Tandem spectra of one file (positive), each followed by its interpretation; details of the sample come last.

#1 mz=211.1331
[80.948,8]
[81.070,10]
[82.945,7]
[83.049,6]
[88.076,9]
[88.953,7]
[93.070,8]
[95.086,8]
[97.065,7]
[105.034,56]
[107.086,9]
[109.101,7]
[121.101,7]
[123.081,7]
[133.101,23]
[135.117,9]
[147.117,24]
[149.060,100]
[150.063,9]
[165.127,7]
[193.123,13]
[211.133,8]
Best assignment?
Ion formula C12H19O3+; adduct and structure open. Estimated probability 1.00. Observed at 4.4 min.
Peaks: 81.070 C6H9+ (loss of C6H10O3); 83.049 C5H7O+ (loss of C7H12O2); 93.070 C7H9+ (loss of C5H10O3); 95.086 C7H11+ (loss of C5H8O3); 97.065 C6H9O+ (loss of C6H10O2); 105.034 C7H5O+ (loss of C5H14O2); 107.086 C8H11+ (loss of C4H8O3); 109.101 C8H13+ (loss of C4H6O3); 121.101 C9H13+ (loss of C3H6O3); 123.081 C8H11O+ (loss of C4H8O2); 133.101 C10H13+ (loss of C2H6O3); 135.117 C10H15+ (loss of C2H4O3); 147.117 C11H15+ (loss of CH2O2 + H2O); 149.060 C9H9O2+ (loss of C3H10O); 165.127 C11H17O+ (loss of CH2O2); 193.123 C12H17O2+ (loss of H2O); 211.133 C12H19O3+ (precursor)

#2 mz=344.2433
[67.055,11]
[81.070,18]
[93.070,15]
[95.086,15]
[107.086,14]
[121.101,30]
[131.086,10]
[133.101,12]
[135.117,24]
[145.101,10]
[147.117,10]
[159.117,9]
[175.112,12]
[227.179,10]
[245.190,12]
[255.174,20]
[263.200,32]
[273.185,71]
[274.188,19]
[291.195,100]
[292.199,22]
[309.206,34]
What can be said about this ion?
Ion C18H34NO5+, likely [M+NH4]+ of C18H30O5; structure open. Estimated probability 0.99. Observed at 4.4 min.
Peaks: 67.055 C5H7+; 81.070 C6H9+; 93.070 C7H9+; 95.086 C7H11+; 107.086 C8H11+; 121.101 C9H13+; 131.086 C10H11+; 133.101 C10H13+; 135.117 C10H15+; 145.101 C11H13+ (loss of C7H21NO5); 147.117 C11H15+ (loss of C7H19NO5); 159.117 C12H15+ (loss of C6H19NO5); 175.112 C12H15O+ (loss of C6H19NO4); 227.179 C17H23+ (loss of CH11NO5); 245.190 C17H25O+ (loss of CH9NO4); 255.174 C18H23O+ (loss of H11NO4); 263.200 C17H27O2+ (loss of CH7NO3); 273.185 C18H25O2+ (loss of H9NO3); 291.195 C18H27O3+ (loss of 2 H2O + NH3); 309.206 C18H29O4+ (loss of H2O + NH3)

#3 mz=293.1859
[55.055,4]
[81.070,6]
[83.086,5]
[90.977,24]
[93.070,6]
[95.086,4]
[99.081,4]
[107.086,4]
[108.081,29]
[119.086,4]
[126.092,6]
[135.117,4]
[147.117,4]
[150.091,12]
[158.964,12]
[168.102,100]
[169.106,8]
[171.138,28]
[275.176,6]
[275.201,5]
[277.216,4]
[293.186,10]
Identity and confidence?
Ion formula C16H25N2O3+; adduct and structure open. Estimated probability 0.98. Observed at 4.2 min.
Peaks: 81.070 C6H9+; 83.086 C6H11+; 93.070 C7H9+; 95.086 C7H11+ (loss of C9H14N2O3); 107.086 C8H11+ (loss of C8H14N2O3); 108.081 C7H10N+ (loss of C9H15NO3); 126.092 C7H12NO+ (loss of C9H13NO2); 150.091 C9H12NO+ (loss of C7H13NO2); 168.102 C9H14NO2+ (loss of C7H11NO); 171.138 C10H19O2+ (loss of C6H6N2O); 275.176 C16H23N2O2+ (loss of H2O); 293.186 C16H25N2O3+ (precursor)

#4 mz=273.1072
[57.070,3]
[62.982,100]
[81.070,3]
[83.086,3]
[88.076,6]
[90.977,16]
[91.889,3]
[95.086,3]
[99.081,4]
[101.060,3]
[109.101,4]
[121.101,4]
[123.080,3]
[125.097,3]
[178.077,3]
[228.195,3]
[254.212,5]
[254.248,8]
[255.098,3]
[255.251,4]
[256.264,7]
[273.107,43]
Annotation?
No annotation. Observed at 4.4 min.

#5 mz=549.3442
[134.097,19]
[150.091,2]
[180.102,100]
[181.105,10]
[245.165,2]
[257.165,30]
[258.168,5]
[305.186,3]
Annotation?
No annotation. Observed at 4.4 min.

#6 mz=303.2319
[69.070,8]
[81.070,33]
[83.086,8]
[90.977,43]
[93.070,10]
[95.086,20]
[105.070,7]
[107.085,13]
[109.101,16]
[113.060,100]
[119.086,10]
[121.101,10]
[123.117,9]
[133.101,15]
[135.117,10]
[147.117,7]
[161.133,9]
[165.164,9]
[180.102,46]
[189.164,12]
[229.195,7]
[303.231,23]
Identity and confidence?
Ion formula C20H31O2+; adduct and structure open. Estimated probability 1.00. Observed at 4.4 min.
Peaks: 69.070 C5H9+; 81.070 C6H9+; 83.086 C6H11+; 93.070 C7H9+; 95.086 C7H11+; 105.070 C8H9+ (loss of C12H22O2); 107.085 C8H11+ (loss of C12H20O2); 109.101 C8H13+ (loss of C12H18O2); 113.060 C6H9O2+ (loss of C14H22); 119.086 C9H11+ (loss of C11H20O2); 121.101 C9H13+ (loss of C11H18O2); 123.117 C9H15+ (loss of C11H16O2); 133.101 C10H13+ (loss of C10H18O2); 135.117 C10H15+ (loss of C10H16O2); 147.117 C11H15+ (loss of C9H16O2); 161.133 C12H17+ (loss of C8H14O2); 165.164 C12H21+ (loss of C8H10O2); 189.164 C14H21+ (loss of C6H10O2); 229.195 C17H25+ (loss of C3H6O2); 303.231 C20H31O2+ (precursor)

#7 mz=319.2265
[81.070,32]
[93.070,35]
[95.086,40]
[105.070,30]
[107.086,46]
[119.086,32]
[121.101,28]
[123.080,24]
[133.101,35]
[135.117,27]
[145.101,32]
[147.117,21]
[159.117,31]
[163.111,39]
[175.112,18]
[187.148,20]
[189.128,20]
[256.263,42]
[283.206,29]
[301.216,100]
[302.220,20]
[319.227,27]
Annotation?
Ion formula C20H31O3+; adduct and structure open. Estimated probability 1.00. Observed at 4.3 min.
Peaks: 81.070 C6H9+; 93.070 C7H9+; 95.086 C7H11+; 105.070 C8H9+; 107.086 C8H11+; 119.086 C9H11+; 121.101 C9H13+ (loss of C11H18O3); 123.080 C8H11O+ (loss of C12H20O2); 133.101 C10H13+ (loss of C10H18O3); 135.117 C10H15+ (loss of C10H16O3); 145.101 C11H13+ (loss of C9H18O3); 147.117 C11H15+ (loss of C9H16O3); 159.117 C12H15+ (loss of C8H16O3); 163.111 C11H15O+ (loss of C9H16O2); 175.112 C12H15O+ (loss of C8H16O2); 187.148 C14H19+ (loss of C6H12O3); 189.128 C13H17O+ (loss of C7H14O2); 283.206 C20H27O+ (loss of 2 H2O); 301.216 C20H29O2+ (loss of H2O); 319.227 C20H31O3+ (precursor)

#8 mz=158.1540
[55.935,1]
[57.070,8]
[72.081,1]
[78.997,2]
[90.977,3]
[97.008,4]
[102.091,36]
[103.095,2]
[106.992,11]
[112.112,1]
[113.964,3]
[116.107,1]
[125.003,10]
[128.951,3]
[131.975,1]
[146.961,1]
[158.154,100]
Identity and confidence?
Ion formula C9H20NO+; adduct and structure open. Estimated probability 1.00. Observed at 4.1 min.
Peaks: 57.070 C4H9+ (loss of C5H11NO); 102.091 C5H12NO+ (loss of C4H8); 158.154 C9H20NO+ (precursor)

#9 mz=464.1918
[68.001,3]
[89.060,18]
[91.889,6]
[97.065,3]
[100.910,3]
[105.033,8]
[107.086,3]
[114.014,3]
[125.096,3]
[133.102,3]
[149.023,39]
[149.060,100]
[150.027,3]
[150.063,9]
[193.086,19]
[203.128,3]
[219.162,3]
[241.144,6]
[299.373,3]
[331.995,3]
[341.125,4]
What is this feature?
Ion C23H30NO9+, likely [M+NH4]+ of C23H26O9; structure open. Likely class: Benzene and substituted derivatives. Estimated probability 0.97. Observed at 4.3 min.
Peaks: 89.060 C4H9O2+; 105.033 C7H5O+; 149.023 C8H5O3+; 149.060 C9H9O2+; 193.086 C11H13O3+; 241.144 C13H21O4+
Candidates for C23H26O9 [M+NH4]+, with the chance of each: 23% O=C(OCCOCCOC(=O)c1ccccc1C(=O)OCCOCCO)c1ccccc1 (in silico); 77% other

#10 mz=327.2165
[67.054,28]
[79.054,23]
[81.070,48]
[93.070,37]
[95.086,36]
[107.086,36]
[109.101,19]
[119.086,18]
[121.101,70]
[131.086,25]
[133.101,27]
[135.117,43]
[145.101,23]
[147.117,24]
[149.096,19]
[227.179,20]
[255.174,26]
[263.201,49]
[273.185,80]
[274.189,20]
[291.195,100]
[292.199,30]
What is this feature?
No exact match. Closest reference: FA 18:2;O3 ([M+H-H2O]+ 311.2217), shifted by +15.9949 (+O). That gives C18H31O5+. Most simply an extra oxygen (hydroxylated or oxidized form), position undetermined. The formula is firmer than the structure. Observed at 4.4 min.
Peaks: 67.054 C5H7+; 79.054 C6H7+; 81.070 C6H9+; 93.070 C7H9+; 95.086 C7H11+; 107.086 C8H11+; 109.101 C8H13+; 119.086 C9H11+; 121.101 C9H13+; 131.086 C10H11+ (loss of C8H20O5); 133.101 C10H13+ (loss of C8H18O5); 135.117 C10H15+ (loss of C8H16O5); 145.101 C11H13+ (loss of C7H18O5); 147.117 C11H15+ (loss of C7H16O5); 149.096 C10H13O+ (loss of C8H18O4); 255.174 C18H23O+ (loss of H8O4); 273.185 C18H25O2+ (loss of 3 H2O); 291.195 C18H27O3+ (loss of 2 H2O)

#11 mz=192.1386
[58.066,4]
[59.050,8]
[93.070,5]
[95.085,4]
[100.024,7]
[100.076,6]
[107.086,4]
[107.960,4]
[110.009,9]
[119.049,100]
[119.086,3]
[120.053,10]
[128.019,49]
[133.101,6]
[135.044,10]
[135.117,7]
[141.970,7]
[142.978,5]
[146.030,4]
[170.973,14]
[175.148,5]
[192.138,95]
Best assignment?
Ion formula C12H18NO+; adduct and structure open. Likely class: Benzene and substituted derivatives. Estimated probability 1.00. Observed at 4.0 min.
Peaks: 58.066 C3H8N+ (loss of C9H10O); 59.050 C3H7O+ (loss of C9H11N); 93.070 C7H9+ (loss of C5H9NO); 100.076 C5H10NO+ (loss of C7H8); 119.049 C8H7O+ (loss of C4H11N); 133.101 C10H13+ (loss of C2H5NO); 135.117 C10H15+ (loss of C2H3NO); 192.138 C12H18NO+ (precursor)

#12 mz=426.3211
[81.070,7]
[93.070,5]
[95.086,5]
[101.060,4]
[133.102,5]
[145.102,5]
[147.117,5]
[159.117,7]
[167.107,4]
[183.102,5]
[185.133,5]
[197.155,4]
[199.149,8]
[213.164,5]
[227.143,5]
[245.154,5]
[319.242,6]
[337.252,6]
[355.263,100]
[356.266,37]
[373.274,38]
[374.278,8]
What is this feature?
cholic acid, CC(CCC(=O)O)C1CCC2C3C(O)CC4CC(O)CCC4(C)C3CC(O)C12C or a close isomer (C24H40O5, [M+NH4]+). Likely class: Steroids and steroid derivatives. Estimated probability 0.97. Observed at 4.3 min.
Peaks: 81.070 C6H9+; 93.070 C7H9+; 95.086 C7H11+; 133.102 C10H13+; 145.102 C11H13+; 147.117 C11H15+; 159.117 C12H15+; 183.102 C10H15O3+; 185.133 C14H17+; 197.155 C12H21O2+; 199.149 C15H19+; 213.164 C16H21+; 227.143 C16H19O+ (loss of C8H25NO4); 337.252 C24H33O+ (loss of H11NO4); 355.263 C24H35O2+ (loss of H9NO3); 373.274 C24H37O3+ (loss of 2 H2O + NH3)
Candidates for C24H40O5 [M+NH4]+, with the chance of each: 44% cholic acid, CC(CCC(=O)O)C1CCC2C3C(O)CC4CC(O)CCC4(C)C3CC(O)C12C; 10% Muricholic acid, CC(CCC(=O)O)C1CCC2C3C(O)C(O)C4CC(O)CCC4(C)C3CCC12C; 7% CC(CCC(=O)O)C1C(O)CC2C3C(O)CC4CCCCC4(C)C3CC(O)C21C; 5% CC(CCC(=O)O)C1CC(O)C2C3CCC4CC(O)CCC4(C)C3C(O)CC12C; 4% 1,3,12-Trihydroxycholan-24-oic acid, CC(CCC(=O)O)C1CCC2C3CCC4CC(O)CC(O)C4(C)C3CC(O)C12C; 30% other

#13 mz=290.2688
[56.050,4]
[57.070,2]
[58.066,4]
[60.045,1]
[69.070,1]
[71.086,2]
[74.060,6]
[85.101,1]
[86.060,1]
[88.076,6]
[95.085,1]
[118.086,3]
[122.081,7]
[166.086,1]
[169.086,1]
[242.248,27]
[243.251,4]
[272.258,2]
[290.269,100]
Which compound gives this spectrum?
Ion formula C16H36NO3+; adduct and structure open. Likely class: Organonitrogen compounds. Estimated probability 0.99. Observed at 4.3 min.
Peaks: 56.050 C3H6N+; 57.070 C4H9+; 58.066 C3H8N+; 71.086 C5H11+; 74.060 C3H8NO+; 86.060 C4H8NO+; 88.076 C4H10NO+; 118.086 C5H12NO2+ (loss of C11H24O); 122.081 C4H12NO3+ (loss of C12H24); 242.248 C15H32NO+ (loss of CH4O2); 272.258 C16H34NO2+ (loss of H2O); 290.269 C16H36NO3+ (precursor)

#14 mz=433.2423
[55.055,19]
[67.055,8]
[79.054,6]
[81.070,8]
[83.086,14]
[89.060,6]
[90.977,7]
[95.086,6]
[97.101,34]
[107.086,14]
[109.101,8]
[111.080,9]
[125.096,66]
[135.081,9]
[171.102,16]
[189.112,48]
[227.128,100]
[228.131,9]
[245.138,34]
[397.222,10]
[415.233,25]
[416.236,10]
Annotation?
Best ion formula, uncertain: C21H37O9+. Observed at 4.1 min.
Peaks: 55.055 C4H7+; 67.055 C5H7+; 79.054 C6H7+; 81.070 C6H9+; 83.086 C6H11+; 89.060 C4H9O2+; 95.086 C7H11+; 97.101 C7H13+; 107.086 C8H11+; 109.101 C8H13+; 111.080 C7H11O+; 125.096 C8H13O+; 135.081 C9H11O+; 171.102 C9H15O3+; 189.112 C9H17O4+; 227.128 C12H19O4+; 245.138 C12H21O5+ (loss of C9H16O4); 397.222 C21H33O7+ (loss of 2 H2O); 415.233 C21H35O8+ (loss of H2O)

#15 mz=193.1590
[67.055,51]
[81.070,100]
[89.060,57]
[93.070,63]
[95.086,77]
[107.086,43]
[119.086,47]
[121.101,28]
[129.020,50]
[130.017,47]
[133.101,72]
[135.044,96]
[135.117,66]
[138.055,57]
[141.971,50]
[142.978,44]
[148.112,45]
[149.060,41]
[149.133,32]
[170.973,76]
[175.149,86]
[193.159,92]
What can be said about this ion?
Ion formula C13H21O+; adduct and structure open. May be an in-source fragment. Estimated probability 0.98. Observed at 4.2 min.
Peaks: 67.055 C5H7+ (loss of C8H14O); 81.070 C6H9+ (loss of C7H12O); 93.070 C7H9+ (loss of C6H12O); 95.086 C7H11+ (loss of C6H10O); 107.086 C8H11+ (loss of C5H10O); 119.086 C9H11+ (loss of C4H10O); 121.101 C9H13+ (loss of C4H8O); 133.101 C10H13+ (loss of C3H8O); 135.117 C10H15+ (loss of C3H6O); 149.133 C11H17+ (loss of C2H4O); 175.149 C13H19+ (loss of H2O); 193.159 C13H21O+ (precursor)

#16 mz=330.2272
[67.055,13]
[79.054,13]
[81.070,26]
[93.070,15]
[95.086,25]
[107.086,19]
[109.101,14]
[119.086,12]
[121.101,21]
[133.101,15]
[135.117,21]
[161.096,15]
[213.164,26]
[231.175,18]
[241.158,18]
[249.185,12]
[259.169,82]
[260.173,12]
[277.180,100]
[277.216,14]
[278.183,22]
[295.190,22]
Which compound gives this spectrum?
Ion C17H32NO5+, likely [M+NH4]+ of C17H28O5; structure open. Estimated probability 0.89. Observed at 4.2 min.
Peaks: 67.055 C5H7+; 79.054 C6H7+; 81.070 C6H9+; 93.070 C7H9+; 95.086 C7H11+; 107.086 C8H11+; 109.101 C8H13+; 119.086 C9H11+; 121.101 C9H13+; 133.101 C10H13+ (loss of C7H19NO5); 135.117 C10H15+ (loss of C7H17NO5); 161.096 C11H13O+ (loss of C6H19NO4); 213.164 C16H21+ (loss of CH11NO5); 231.175 C16H23O+ (loss of CH9NO4); 241.158 C17H21O+ (loss of H11NO4); 249.185 C16H25O2+ (loss of CH7NO3); 259.169 C17H23O2+ (loss of H9NO3); 277.180 C17H25O3+ (loss of 2 H2O + NH3); 295.190 C17H27O4+ (loss of H2O + NH3)

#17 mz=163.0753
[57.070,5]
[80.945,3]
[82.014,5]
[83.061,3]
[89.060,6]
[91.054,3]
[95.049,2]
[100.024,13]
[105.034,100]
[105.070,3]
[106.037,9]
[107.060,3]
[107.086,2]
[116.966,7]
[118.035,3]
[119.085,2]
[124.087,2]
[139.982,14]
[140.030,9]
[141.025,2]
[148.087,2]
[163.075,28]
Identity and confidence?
Ion formula C10H11O2+; adduct and structure open. May be an in-source fragment. Estimated probability 0.94. Observed at 4.1 min.
Peaks: 105.034 C7H5O+ (loss of C3H6O); 163.075 C10H11O2+ (precursor)

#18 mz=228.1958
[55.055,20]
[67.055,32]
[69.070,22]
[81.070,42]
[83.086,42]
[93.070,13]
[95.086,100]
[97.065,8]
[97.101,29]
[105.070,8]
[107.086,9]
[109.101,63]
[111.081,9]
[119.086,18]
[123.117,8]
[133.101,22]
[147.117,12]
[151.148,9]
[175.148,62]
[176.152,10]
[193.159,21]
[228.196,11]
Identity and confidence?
Ion formula C13H26NO2+; adduct and structure open. Likely class: Fatty Acyls. Estimated probability 1.00. Observed at 4.2 min.
Peaks: 55.055 C4H7+ (loss of C9H19NO2); 67.055 C5H7+ (loss of C8H19NO2); 69.070 C5H9+ (loss of C8H17NO2); 81.070 C6H9+ (loss of C7H17NO2); 83.086 C6H11+ (loss of C7H15NO2); 93.070 C7H9+ (loss of C6H17NO2); 95.086 C7H11+ (loss of C6H15NO2); 97.065 C6H9O+ (loss of C7H17NO); 97.101 C7H13+ (loss of C6H13NO2); 105.070 C8H9+ (loss of C5H17NO2); 107.086 C8H11+ (loss of C5H15NO2); 109.101 C8H13+ (loss of C5H13NO2); 111.081 C7H11O+ (loss of C6H15NO); 119.086 C9H11+ (loss of C4H15NO2); 123.117 C9H15+ (loss of C4H11NO2); 133.101 C10H13+ (loss of C3H13NO2); 147.117 C11H15+ (loss of C2H11NO2); 151.148 C11H19+ (loss of C2H7NO2); 175.148 C13H19+ (loss of 2 H2O + NH3); 193.159 C13H21O+ (loss of H2O + NH3); 228.196 C13H26NO2+ (precursor)

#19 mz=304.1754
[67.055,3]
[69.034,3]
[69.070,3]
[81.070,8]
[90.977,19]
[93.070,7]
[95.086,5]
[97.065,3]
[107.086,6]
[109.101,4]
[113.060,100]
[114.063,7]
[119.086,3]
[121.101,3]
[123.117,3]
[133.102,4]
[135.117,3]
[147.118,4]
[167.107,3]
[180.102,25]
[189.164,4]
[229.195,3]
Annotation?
Ion C14H26NO6+, likely [M+NH4]+ of C14H22O6; structure open. Estimated probability 0.91. Observed at 4.3 min.
Peaks: 81.070 C6H9+; 93.070 C7H9+; 95.086 C7H11+; 107.086 C8H11+ (loss of C6H15NO6); 113.060 C6H9O2+ (loss of C8H17NO4)
Candidates for C14H22O6 [M+NH4]+, with the chance of each: 51% C=C(C)C(=O)OCCOCCOCCOC(=O)C(=C)C; 3% C=C(C)C(=O)OC(C)OC(C)OC(C)OC(=O)C(=C)C; 46% other

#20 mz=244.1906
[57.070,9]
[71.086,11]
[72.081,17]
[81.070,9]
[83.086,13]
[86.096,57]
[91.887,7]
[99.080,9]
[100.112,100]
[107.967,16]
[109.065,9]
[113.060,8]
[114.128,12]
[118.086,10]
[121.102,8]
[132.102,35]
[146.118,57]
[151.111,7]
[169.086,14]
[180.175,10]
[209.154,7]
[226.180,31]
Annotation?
Ion C13H26NO3+, likely [M+H]+ of C13H25NO3; structure open. Likely class: Carboxylic acids and derivatives. Estimated probability 0.84. Observed at 4.3 min.
Peaks: 57.070 C4H9+ (loss of C9H17NO3); 71.086 C5H11+ (loss of C8H15NO3); 72.081 C4H10N+ (loss of C9H16O3); 81.070 C6H9+ (loss of C7H17NO3); 83.086 C6H11+ (loss of C7H15NO3); 86.096 C5H12N+ (loss of C8H14O3); 99.080 C6H11O+ (loss of C7H15NO2); 100.112 C6H14N+ (loss of C7H12O3); 109.065 C7H9O+ (loss of C6H17NO2); 113.060 C6H9O2+ (loss of C7H17NO); 114.128 C7H16N+ (loss of C6H10O3); 118.086 C5H12NO2+ (loss of C8H14O); 121.102 C9H13+ (loss of C4H13NO3); 132.102 C6H14NO2+ (loss of C7H12O); 146.118 C7H16NO2+ (loss of C6H10O); 151.111 C10H15O+ (loss of C3H11NO2); 180.175 C12H22N+ (loss of CH2O2 + H2O); 209.154 C13H21O2+ (loss of H2O + NH3); 226.180 C13H24NO2+ (loss of H2O)
Candidates for C13H25NO3 [M+H]+, with the chance of each: 19% CCCCCC(=O)NC(CCCCC)C(=O)O (in silico); 81% other
